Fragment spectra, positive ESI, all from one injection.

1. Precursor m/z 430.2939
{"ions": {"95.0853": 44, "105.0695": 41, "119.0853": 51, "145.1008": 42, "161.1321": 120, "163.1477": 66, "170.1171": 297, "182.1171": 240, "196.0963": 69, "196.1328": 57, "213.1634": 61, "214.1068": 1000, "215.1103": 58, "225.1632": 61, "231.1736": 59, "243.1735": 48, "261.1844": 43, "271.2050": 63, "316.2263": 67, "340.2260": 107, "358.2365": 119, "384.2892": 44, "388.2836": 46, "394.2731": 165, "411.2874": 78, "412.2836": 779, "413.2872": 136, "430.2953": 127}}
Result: [M+H]+ of C26H39NO4; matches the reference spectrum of C12C(C)CC(C)CC1C=CC(C1(C)OC1C)C2C(=O)c1c(O)c(C(C)CC)n(C)c1O. Observed at 6.6 min.
Peak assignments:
- m/z 95.0853 C7H11+
- m/z 105.0695 C8H9+
- m/z 119.0853 C9H11+
- m/z 145.1008 C11H13+
- m/z 161.1321 C12H17+
- m/z 163.1477 C12H19+
- m/z 170.1171 C9H16NO2+
- m/z 182.1171 C10H16NO2+
- m/z 196.0963 C10H14NO3+
- m/z 196.1328 C11H18NO2+
- m/z 213.1634 C16H21+
- m/z 214.1068 C10H16NO4+
- m/z 225.1632 C17H21+
- m/z 231.1736 C16H23O+
- m/z 243.1735 C17H23O+
- m/z 261.1844 C17H25O2+
- m/z 316.2263 C20H30NO2+
- m/z 340.2260 C22H30NO2+ (loss of C4H10O2)
- m/z 358.2365 C22H32NO3+ (loss of C4H8O)
- m/z 384.2892 C25H38NO2+ (loss of CH2O2)
- m/z 388.2836 C24H38NO3+ (loss of C2H2O)
- m/z 394.2731 C26H36NO2+ (loss of 2 H2O)
- m/z 412.2836 C26H38NO3+ (loss of H2O)
- m/z 430.2953 precursor

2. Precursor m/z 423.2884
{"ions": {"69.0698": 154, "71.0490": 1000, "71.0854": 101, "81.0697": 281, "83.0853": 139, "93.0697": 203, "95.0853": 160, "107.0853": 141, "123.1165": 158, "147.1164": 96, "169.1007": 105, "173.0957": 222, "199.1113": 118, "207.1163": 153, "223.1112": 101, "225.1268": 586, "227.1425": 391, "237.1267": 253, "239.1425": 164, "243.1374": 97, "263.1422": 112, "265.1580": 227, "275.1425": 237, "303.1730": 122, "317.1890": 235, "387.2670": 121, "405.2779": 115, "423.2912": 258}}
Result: Tentative composition C28H39O3+. Observed at 6.5 min.
Peak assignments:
- m/z 69.0698 C5H9+
- m/z 71.0490 C4H7O+
- m/z 71.0854 C5H11+
- m/z 81.0697 C6H9+
- m/z 83.0853 C6H11+
- m/z 93.0697 C7H9+
- m/z 95.0853 C7H11+
- m/z 107.0853 C8H11+
- m/z 123.1165 C9H15+
- m/z 147.1164 C11H15+
- m/z 169.1007 C13H13+
- m/z 173.0957 C12H13O+
- m/z 199.1113 C14H15O+
- m/z 207.1163 C16H15+
- m/z 223.1112 C16H15O+
- m/z 225.1268 C16H17O+
- m/z 227.1425 C16H19O+
- m/z 237.1267 C17H17O+
- m/z 239.1425 C17H19O+
- m/z 243.1374 C16H19O2+
- m/z 263.1422 C19H19O+
- m/z 265.1580 C19H21O+
- m/z 387.2670 C28H35O+ (loss of 2 H2O)
- m/z 405.2779 C28H37O2+ (loss of H2O)
- m/z 423.2912 precursor

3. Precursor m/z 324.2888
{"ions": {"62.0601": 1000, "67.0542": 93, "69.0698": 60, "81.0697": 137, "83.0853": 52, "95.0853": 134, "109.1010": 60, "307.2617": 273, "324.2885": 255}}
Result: [M+H]+ of NAE 18:2, C20H37NO2. Observed at 6.6 min.
Peak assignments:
- m/z 62.0601 C2H8NO+
- m/z 67.0542 C5H7+
- m/z 69.0698 C5H9+
- m/z 81.0697 C6H9+
- m/z 83.0853 C6H11+
- m/z 95.0853 C7H11+
- m/z 109.1010 C8H13+
- m/z 307.2617 C20H35O2+ (loss of NH3)
- m/z 324.2885 precursor

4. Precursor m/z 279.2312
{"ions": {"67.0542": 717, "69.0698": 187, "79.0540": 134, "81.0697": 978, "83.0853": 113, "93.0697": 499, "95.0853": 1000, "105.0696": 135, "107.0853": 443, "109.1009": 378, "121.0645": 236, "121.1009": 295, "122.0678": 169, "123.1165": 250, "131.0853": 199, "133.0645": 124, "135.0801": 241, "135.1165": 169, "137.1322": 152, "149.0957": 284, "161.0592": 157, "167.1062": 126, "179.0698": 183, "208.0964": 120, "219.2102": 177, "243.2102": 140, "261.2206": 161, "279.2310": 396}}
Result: Ion formula C18H31O2+; adduct and structure open. Class: Fatty Acyls. Observed at 6.5 min.
Peak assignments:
- m/z 67.0542 C5H7+
- m/z 69.0698 C5H9+
- m/z 79.0540 C6H7+
- m/z 81.0697 C6H9+
- m/z 83.0853 C6H11+
- m/z 93.0697 C7H9+
- m/z 95.0853 C7H11+
- m/z 105.0696 C8H9+
- m/z 107.0853 C8H11+
- m/z 109.1009 C8H13+
- m/z 121.0645 C8H9O+
- m/z 121.1009 C9H13+
- m/z 123.1165 C9H15+
- m/z 131.0853 C10H11+
- m/z 133.0645 C9H9O+
- m/z 135.0801 C9H11O+
- m/z 135.1165 C10H15+
- m/z 137.1322 C10H17+
- m/z 149.0957 C10H13O+
- m/z 167.1062 C10H15O2+
- m/z 219.2102 C16H27+ (loss of C2H4O2)
- m/z 243.2102 C18H27+ (loss of 2 H2O)
- m/z 261.2206 C18H29O+ (loss of H2O)
- m/z 279.2310 precursor

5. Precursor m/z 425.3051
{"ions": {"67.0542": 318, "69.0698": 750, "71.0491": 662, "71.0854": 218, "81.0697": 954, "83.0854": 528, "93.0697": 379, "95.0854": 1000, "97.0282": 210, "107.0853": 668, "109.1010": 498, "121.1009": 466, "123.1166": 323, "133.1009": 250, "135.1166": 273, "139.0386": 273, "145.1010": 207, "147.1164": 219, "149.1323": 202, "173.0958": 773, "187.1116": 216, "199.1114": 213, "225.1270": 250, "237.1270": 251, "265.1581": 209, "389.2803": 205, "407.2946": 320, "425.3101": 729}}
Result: No annotation. Observed at 6.5 min.

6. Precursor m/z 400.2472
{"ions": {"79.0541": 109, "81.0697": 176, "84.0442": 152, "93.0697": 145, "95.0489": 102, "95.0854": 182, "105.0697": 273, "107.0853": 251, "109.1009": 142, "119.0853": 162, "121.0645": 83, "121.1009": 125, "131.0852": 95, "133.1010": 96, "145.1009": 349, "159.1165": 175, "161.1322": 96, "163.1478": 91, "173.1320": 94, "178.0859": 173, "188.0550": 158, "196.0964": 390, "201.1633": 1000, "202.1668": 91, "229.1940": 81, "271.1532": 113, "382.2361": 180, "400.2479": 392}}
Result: [M+H]+ of C24H33NO4. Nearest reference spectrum Altersetin, C1(O)=NC(C(C)O)C(=O)C1=C(O)C1(C)C(C=CC=CC)C=CC2CC(C)CCC21; the fit is partial, so an isomer is as likely. Alternative with the same formula: CC=CC=CC1C=CC2CC(C)CCC2C1(C)C(=O)c1c(O)[nH]c(C(C)O)c1O. Class: Organoheterocyclic compounds / Pyrrolines. Observed at 6.7 min.
Peak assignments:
- m/z 79.0541 C6H7+
- m/z 81.0697 C6H9+
- m/z 84.0442 C4H6NO+
- m/z 93.0697 C7H9+
- m/z 95.0854 C7H11+
- m/z 105.0697 C8H9+
- m/z 107.0853 C8H11+
- m/z 109.1009 C8H13+
- m/z 119.0853 C9H11+
- m/z 121.1009 C9H13+
- m/z 131.0852 C10H11+
- m/z 133.1010 C10H13+
- m/z 145.1009 C11H13+
- m/z 159.1165 C12H15+
- m/z 161.1322 C12H17+
- m/z 163.1478 C12H19+
- m/z 173.1320 C13H17+
- m/z 178.0859 C10H12NO2+
- m/z 196.0964 C10H14NO3+
- m/z 201.1633 C15H21+
- m/z 382.2361 C24H32NO3+ (loss of H2O)
- m/z 400.2479 precursor

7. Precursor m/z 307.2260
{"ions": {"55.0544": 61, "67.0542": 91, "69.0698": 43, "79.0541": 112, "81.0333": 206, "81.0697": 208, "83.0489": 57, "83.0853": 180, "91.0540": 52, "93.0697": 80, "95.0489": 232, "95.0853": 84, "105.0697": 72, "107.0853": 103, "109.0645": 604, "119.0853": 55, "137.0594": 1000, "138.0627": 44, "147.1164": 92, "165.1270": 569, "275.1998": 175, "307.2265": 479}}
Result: Ion formula C19H31O3+; adduct and structure open. Observed at 6.6 min.
Peak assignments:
- m/z 55.0544 C4H7+
- m/z 67.0542 C5H7+
- m/z 69.0698 C5H9+
- m/z 79.0541 C6H7+
- m/z 81.0333 C5H5O+
- m/z 81.0697 C6H9+
- m/z 83.0489 C5H7O+
- m/z 83.0853 C6H11+
- m/z 91.0540 C7H7+
- m/z 93.0697 C7H9+
- m/z 95.0489 C6H7O+
- m/z 95.0853 C7H11+
- m/z 105.0697 C8H9+
- m/z 107.0853 C8H11+
- m/z 109.0645 C7H9O+
- m/z 119.0853 C9H11+
- m/z 137.0594 C8H9O2+
- m/z 147.1164 C11H15+
- m/z 165.1270 C11H17O+
- m/z 275.1998 C18H27O2+ (loss of CH4O)
- m/z 307.2265 precursor

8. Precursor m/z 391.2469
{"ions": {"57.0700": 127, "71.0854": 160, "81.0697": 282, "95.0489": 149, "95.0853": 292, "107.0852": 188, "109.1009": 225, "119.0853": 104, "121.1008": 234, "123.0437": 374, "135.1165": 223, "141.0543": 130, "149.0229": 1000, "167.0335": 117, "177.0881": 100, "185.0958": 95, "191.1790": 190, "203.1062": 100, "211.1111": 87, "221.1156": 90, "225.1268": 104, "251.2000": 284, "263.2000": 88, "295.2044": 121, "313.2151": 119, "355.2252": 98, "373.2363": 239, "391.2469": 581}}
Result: Ion formula C23H35O5+; adduct and structure open. Class: Prenol lipids. Observed at 6.6 min.
Peak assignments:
- m/z 57.0700 C4H9+
- m/z 71.0854 C5H11+
- m/z 81.0697 C6H9+
- m/z 95.0489 C6H7O+
- m/z 95.0853 C7H11+
- m/z 107.0852 C8H11+
- m/z 109.1009 C8H13+
- m/z 119.0853 C9H11+
- m/z 121.1008 C9H13+
- m/z 123.0437 C7H7O2+
- m/z 135.1165 C10H15+
- m/z 141.0543 C7H9O3+
- m/z 149.0229 C8H5O3+
- m/z 167.0335 C8H7O4+
- m/z 185.0958 C13H13O+
- m/z 191.1790 C14H23+
- m/z 203.1062 C13H15O2+
- m/z 211.1111 C15H15O+
- m/z 251.2000 C16H27O2+
- m/z 263.2000 C17H27O2+
- m/z 295.2044 C21H27O+ (loss of C2H8O4)
- m/z 313.2151 C21H29O2+ (loss of C2H6O3)
- m/z 355.2252 C23H31O3+ (loss of 2 H2O)
- m/z 373.2363 C23H33O4+ (loss of H2O)
- m/z 391.2469 precursor

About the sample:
Organism: Alternaria
Acquired on: Q Exactive
This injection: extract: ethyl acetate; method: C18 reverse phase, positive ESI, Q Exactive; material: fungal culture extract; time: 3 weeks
Project: Chemical and Genetic Fungal Diversity
